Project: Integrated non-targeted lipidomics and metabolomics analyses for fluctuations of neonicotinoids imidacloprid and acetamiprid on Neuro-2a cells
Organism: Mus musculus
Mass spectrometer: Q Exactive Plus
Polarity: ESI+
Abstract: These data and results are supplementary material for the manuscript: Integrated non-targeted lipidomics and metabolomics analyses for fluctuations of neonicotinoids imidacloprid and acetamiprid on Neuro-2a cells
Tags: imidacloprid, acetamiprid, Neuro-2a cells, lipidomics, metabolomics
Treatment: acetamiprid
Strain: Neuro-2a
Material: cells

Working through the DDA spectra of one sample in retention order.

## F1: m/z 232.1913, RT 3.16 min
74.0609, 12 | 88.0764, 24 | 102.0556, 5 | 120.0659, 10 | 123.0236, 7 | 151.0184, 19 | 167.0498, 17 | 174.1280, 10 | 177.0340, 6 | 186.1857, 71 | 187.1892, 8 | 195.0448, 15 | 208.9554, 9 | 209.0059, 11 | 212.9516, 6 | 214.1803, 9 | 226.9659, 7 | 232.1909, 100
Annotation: Likely formula C12H25NO3 ([M+H]+, ion C12H26NO3+). Class: Carboxylic acids and derivatives. Confidence 0.92.
Chance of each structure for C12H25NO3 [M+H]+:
  10% 3-hydroxy-2-(nonylamino)propanoic acid, CCCCCCCCCNC(CO)C(=O)O
  4% CCCCCCCCN(CCO)CC(=O)O (in silico)
  86% none of these

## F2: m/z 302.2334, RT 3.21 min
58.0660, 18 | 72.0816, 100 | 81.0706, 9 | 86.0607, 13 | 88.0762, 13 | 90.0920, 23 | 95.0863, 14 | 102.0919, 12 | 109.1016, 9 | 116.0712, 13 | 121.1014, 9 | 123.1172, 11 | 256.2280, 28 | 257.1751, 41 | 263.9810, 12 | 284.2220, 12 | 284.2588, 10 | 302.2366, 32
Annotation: Ion formula probably C16H32NO4+. Confidence 0.69.

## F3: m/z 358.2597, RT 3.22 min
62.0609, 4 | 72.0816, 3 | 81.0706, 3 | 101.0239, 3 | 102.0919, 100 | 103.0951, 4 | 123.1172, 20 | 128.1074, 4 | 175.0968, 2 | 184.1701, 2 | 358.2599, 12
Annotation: Ion formula probably C19H36NO5+. Confidence 0.61.
Chance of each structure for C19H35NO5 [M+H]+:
  12% CCCCOC(=O)CCC(=O)OC1CC(C)(C)N(CCO)C(C)(C)C1 (in silico)
  88% none of these
